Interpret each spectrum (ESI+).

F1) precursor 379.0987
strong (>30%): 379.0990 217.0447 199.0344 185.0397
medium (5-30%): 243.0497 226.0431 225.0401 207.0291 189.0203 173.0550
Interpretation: Ion C16H20NaO9+, likely [M+Na]+ of C16H20O9; structure open. (p = 1.00). RT 3.1 min.
Ranked candidates for C16H20O9 [M+Na]+: 0.45 Gentiopicroside, C=CC1C2=CCOC(=O)C2=COC1OC1OC(CO)C(O)C(O)C1O; 0.55 other
Peaks: m/z 379.0990 C16H20NaO9+ (precursor); m/z 217.0447 C10H10NaO4+; m/z 199.0344 C10H8NaO3+; m/z 189.0203 C3H9O9+; m/z 185.0397 C6H10NaO5+; m/z 173.0550 C9H10NaO2+

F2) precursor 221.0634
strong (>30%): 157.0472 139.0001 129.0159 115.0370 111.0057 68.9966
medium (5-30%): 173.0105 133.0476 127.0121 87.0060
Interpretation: Ion C8H13O7+, likely [M+H]+ of C8H12O7; structure open. Likely class: Carboxylic acids and derivatives. (p = 0.99). RT 0.9 min.
Ranked candidates for C8H12O7 [M+H]+: 0.40 2-(2-ethoxy-2-oxoethyl)-2-hydroxybutanedioic acid, CCOC(=O)CC(O)(CC(=O)O)C(=O)O; 0.04 Citronensauredimethylester, COC(=O)CC(O)(CC(=O)OC)C(=O)O; 0.03 3-ethoxycarbonyl-3-hydroxypentanedioic acid, CCOC(=O)C(O)(CC(=O)O)CC(=O)O; 0.53 other
Peaks: m/z 157.0472 C7H9O4+ loss of CH2O2 + H2O; m/z 133.0476 C5H9O4+ loss of C3H4O3; m/z 129.0159 C5H5O4+ loss of C3H8O3; m/z 115.0370 C5H7O3+; m/z 111.0057 C5H3O3+; m/z 87.0060 C3H3O3+; m/z 68.9966 C3HO2+

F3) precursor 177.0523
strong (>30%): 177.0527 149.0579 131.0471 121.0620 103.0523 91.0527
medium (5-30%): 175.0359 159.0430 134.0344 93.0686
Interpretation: Ion formula C10H9O3+; adduct and structure open. (p = 1.00). RT 3.1 min.
Peaks: m/z 177.0527 C10H9O3+ (precursor); m/z 159.0430 C10H7O2+ loss of H2O; m/z 149.0579 C9H9O2+ loss of CO; m/z 131.0471 C9H7O+ loss of CH2O2; m/z 121.0620 C8H9O+ loss of C2O2; m/z 103.0523 C8H7+ loss of C2H2O3; m/z 93.0686 C7H9+ loss of C3O3; m/z 91.0527 C7H7+ loss of C3H2O3

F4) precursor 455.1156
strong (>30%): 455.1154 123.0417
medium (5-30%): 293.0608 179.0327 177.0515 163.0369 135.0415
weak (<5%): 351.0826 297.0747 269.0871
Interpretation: Level 3: related to the [M+H]+ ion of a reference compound, O=C(Cc1ccc(O)c(O)c1)C(O)c1ccc(O)c(C2OC(CO)C(O)C(O)C2O)c1O, with +O -CH2 (+1.9793 Da). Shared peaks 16, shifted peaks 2. Ion C20H23O12+, neutral C20H22O12. The formula is firmer than the structure. RT 1.7 min.
Peaks: m/z 455.1154 C20H23O12+ (precursor); m/z 297.0747 C17H13O5+; m/z 179.0327 C9H7O4+; m/z 177.0515 C10H9O3+; m/z 163.0369 C9H7O3+; m/z 135.0415 C8H7O2+; m/z 123.0417 C7H7O2+

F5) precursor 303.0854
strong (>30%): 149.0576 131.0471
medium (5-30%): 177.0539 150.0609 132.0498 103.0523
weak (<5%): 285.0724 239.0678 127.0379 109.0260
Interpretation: Ion C16H15O6+, likely [M+H]+ of C16H14O6; structure open. (p = 0.98). RT 1.1 min.
Ranked candidates for C16H14O6 [M+H]+: 0.10 Hematoxylin, Oc1cc2c(cc1O)C1c3ccc(O)c(O)c3OCC1(O)C2; 0.90 other
Peaks: m/z 177.0539 C10H9O3+; m/z 149.0576 C9H9O2+; m/z 131.0471 C9H7O+; m/z 109.0260 C6H5O2+; m/z 103.0523 C8H7+

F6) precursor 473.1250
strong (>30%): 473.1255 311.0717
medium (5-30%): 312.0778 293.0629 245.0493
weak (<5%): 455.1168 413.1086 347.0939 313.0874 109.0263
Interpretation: Ion formula C18H26NaO13+; adduct and structure open. Another ion of the same compound would help confirm this. (p = 0.92). RT 0.7 min.
Peaks: m/z 473.1255 C18H26NaO13+ (precursor); m/z 245.0493 C6H13O10+; m/z 109.0263 C6H5O2+

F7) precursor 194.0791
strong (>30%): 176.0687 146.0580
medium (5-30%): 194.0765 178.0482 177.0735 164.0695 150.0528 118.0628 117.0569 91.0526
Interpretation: Ion C10H12NO3+, likely [M+H]+ of C10H11NO3; structure open. (p = 0.78). RT 0.7 min.
Ranked candidates for C10H11NO3 [M+H]+: 0.10 5,6,7,8-tetrahydro-[1,3]dioxolo[4,5-g]quinolin-7-ol, OC1CNc2cc3c(cc2C1)OCO3; 0.05 5,6,7,8-tetrahydro-[1,3]dioxolo[4,5-g]quinolin-6-ol, OC1CCc2cc3c(cc2N1)OCO3; 0.03 CN1CC(O)c2cc3c(cc21)OCO3 (in silico); 0.82 other
Peaks: m/z 178.0482 C9H8NO3+ loss of CH4; m/z 176.0687 C10H10NO2+ loss of H2O; m/z 164.0695 C9H10NO2+ loss of CH2O; m/z 150.0528 C8H8NO2+ loss of C2H4O; m/z 146.0580 C9H8NO+ loss of CH4O2; m/z 118.0628 C8H8N+ loss of C2H4O3; m/z 91.0526 C7H7+

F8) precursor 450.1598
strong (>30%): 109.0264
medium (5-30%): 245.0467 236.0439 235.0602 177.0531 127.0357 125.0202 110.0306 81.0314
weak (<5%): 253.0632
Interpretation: Ion formula C18H28NO12+; adduct and structure open. (p = 0.94). RT 1.5 min.
Peaks: m/z 245.0467 C6H13O10+; m/z 177.0531 C10H9O3+; m/z 109.0264 C6H5O2+; m/z 81.0314 C5H5O+

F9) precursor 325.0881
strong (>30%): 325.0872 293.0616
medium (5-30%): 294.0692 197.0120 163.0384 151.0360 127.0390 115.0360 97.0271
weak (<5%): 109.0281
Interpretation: Ion C13H18NaO8+, likely [M+Na]+ of C13H18O8; structure open. (p = 0.90). RT 0.9 min.
Peaks: m/z 325.0872 C13H18NaO8+ (precursor); m/z 293.0616 C12H14NaO7+ loss of CH4O; m/z 163.0384 C9H7O3+; m/z 127.0390 C6H7O3+; m/z 115.0360 C3H8NaO3+; m/z 109.0281 C6H5O2+; m/z 97.0271 C5H5O2+

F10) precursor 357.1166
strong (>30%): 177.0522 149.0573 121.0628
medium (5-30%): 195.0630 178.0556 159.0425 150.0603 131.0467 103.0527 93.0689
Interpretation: Ion formula C16H21O9+; adduct and structure open. (p = 1.00). RT 3.1 min.
Ranked candidates: 0.32 Gentiopicroside, C=CC1C2=CCOC(=O)C2=COC1OC1OC(CO)C(O)C(O)C1O as [M+H]+; 0.07 Swertiamarin, C=CC1C(OC2OC(CO)C(O)C(O)C2O)OC=C2C(=O)OCCC21O as [M+H-H2O]+; 0.61 other
Peaks: m/z 195.0630 C10H11O4+; m/z 177.0522 C10H9O3+; m/z 159.0425 C10H7O2+; m/z 149.0573 C9H9O2+; m/z 131.0467 C9H7O+; m/z 121.0628 C8H9O+; m/z 103.0527 C8H7+; m/z 93.0689 C7H9+

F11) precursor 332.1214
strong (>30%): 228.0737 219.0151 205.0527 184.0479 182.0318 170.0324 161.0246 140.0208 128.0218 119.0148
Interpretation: Unassigned. RT 0.4 min.

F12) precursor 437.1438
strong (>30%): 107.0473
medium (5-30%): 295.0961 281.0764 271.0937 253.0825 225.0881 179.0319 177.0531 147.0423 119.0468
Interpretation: [M+H]+ of C21H24O10. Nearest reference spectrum Coatlin A, O=C(c1ccc(O)c(C2OC(CO)C(O)C(O)C2O)c1O)C(O)Cc1ccc(O)cc1; the fit is partial, so an isomer is as likely. Could also be O=C(Cc1ccc(O)cc1)C(O)c1ccc(O)c(C2OC(CO)C(O)C(O)C2O)c1O. Compound class: Phenylpropanoids and polyketides > Linear 1,3-diarylpropanoids. RT 2.9 min.
Peaks: m/z 271.0937 C16H15O4+; m/z 253.0825 C16H13O3+; m/z 225.0881 C15H13O2+; m/z 179.0319 C9H7O4+; m/z 177.0531 C10H9O3+; m/z 147.0423 C9H7O2+; m/z 119.0468 C8H7O+; m/z 107.0473 C7H7O+

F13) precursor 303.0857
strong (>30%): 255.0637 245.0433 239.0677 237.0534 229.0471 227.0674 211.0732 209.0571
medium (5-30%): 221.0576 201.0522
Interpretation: Ion C16H15O6+, likely [M+H]+ of C16H14O6; structure open. (p = 0.96). RT 2.6 min.
Ranked candidates: 0.10 O=C1C=CC23CC(O)(COC2=C1O)Cc1cc(O)c(O)cc13 as [M+H]+; 0.08 OCC1(O)COc2c(ccc(O)c2O)-c2cc(O)c(O)cc2C1 as [M+H-H2O]+; 0.82 other
Peaks: m/z 255.0637 C15H11O4+ loss of CH4O2; m/z 245.0433 C13H9O5+ loss of C3H6O; m/z 239.0677 C15H11O3+ loss of CH2O2 + H2O; m/z 237.0534 C15H9O3+ loss of CH6O3; m/z 229.0471 C13H9O4+ loss of C3H6O2; m/z 227.0674 C14H11O3+ loss of C2H4O3; m/z 221.0576 C15H9O2+ loss of CH6O4; m/z 211.0732 C14H11O2+ loss of C2H4O4; m/z 209.0571 C14H9O2+ loss of C2H6O4; m/z 201.0522 C12H9O3+

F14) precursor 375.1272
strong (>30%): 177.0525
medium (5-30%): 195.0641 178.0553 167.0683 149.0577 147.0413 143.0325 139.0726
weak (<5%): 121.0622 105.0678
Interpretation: Putatively Swertiamarin (C16H22O10, [M+H]+): C=CC1C(OC2OC(CO)C(O)C(O)C2O)OC=C2C(=O)OCCC21O Regioisomers cannot be ruled out by MS2. Compound class: Organic oxygen compounds / Organooxygen compounds. RT 2.8 min.
Peaks: m/z 195.0641 C10H11O4+; m/z 177.0525 C10H9O3+; m/z 167.0683 C9H11O3+; m/z 149.0577 C9H9O2+; m/z 147.0413 C9H7O2+; m/z 143.0325 C6H7O4+; m/z 139.0726 C8H11O2+; m/z 121.0622 C8H9O+; m/z 105.0678 C8H9+

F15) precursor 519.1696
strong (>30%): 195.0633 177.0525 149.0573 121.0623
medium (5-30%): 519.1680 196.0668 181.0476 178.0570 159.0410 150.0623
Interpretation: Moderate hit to 6'-O-beta-D-Glucosylgentiopicroside, C=CC1C2=CCOC(=O)C2=COC1OC1OC(COC2OC(CO)C(O)C(O)C2O)C(O)C(O)C1O; C22H30O14 as [M+H]+. The formula is firmer than the structure. Compound class: Organic oxygen compounds > Organooxygen compounds. RT 2.9 min.
Peaks: m/z 519.1680 C22H31O14+ (precursor); m/z 195.0633 C10H11O4+; m/z 177.0525 C10H9O3+; m/z 159.0410 C10H7O2+; m/z 149.0573 C9H9O2+; m/z 121.0623 C8H9O+

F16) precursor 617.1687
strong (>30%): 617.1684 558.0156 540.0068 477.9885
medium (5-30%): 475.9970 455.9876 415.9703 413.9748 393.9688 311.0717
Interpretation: Unknown. RT 0.8 min.

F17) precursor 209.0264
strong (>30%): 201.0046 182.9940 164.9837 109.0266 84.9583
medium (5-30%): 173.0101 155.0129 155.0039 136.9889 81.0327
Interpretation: No confident match or formula. RT 0.6 min.

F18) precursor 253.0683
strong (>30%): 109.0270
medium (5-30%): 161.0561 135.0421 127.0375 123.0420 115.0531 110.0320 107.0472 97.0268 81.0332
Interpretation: Ion formula C12H13O6+; adduct and structure open. (p = 0.98). RT 0.5 min.
Peaks: m/z 135.0421 C8H7O2+; m/z 127.0375 C6H7O3+; m/z 123.0420 C7H7O2+; m/z 115.0531 C9H7+; m/z 109.0270 C6H5O2+; m/z 107.0472 C7H7O+; m/z 97.0268 C5H5O2+; m/z 81.0332 C5H5O+

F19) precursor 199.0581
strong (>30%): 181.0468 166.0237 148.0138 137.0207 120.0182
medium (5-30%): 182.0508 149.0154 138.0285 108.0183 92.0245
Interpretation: Ion C9H11O5+, likely [M+H]+ of C9H10O5; structure open. Likely class: Benzene and substituted derivatives. (p = 0.76). RT 2.9 min.
Ranked candidates for C9H10O5 [M+H]+: 0.31 2-Hydroxy-3,4-Dimethoxybenzoic Acid, COc1ccc(C(=O)O)c(O)c1OC; 0.06 3-hydroxy-2,4-dimethoxybenzoic acid, COc1ccc(C(=O)O)c(OC)c1O; 0.63 other
Peaks: m/z 181.0468 C9H9O4+ loss of H2O; m/z 137.0207 C7H5O3+ loss of C2H6O2

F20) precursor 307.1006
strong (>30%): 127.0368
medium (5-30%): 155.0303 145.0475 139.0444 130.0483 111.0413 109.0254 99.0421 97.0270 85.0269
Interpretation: Ion formula C12H19O9+; adduct and structure open. (p = 0.93). RT 0.3 min.
Peaks: m/z 145.0475 C6H9O4+; m/z 127.0368 C6H7O3+; m/z 99.0421 C5H7O2+; m/z 97.0270 C5H5O2+; m/z 85.0269 C4H5O2+

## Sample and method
Source given for the study: food metagenome
MS platform: maXis
Setting: liquid
Method: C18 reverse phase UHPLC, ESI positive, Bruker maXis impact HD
Material: beverage
Food category: beverage_alcoholic
Extract: ethanol-water (9:1)
Study: GFOP - Food - Beverage - Data set 1
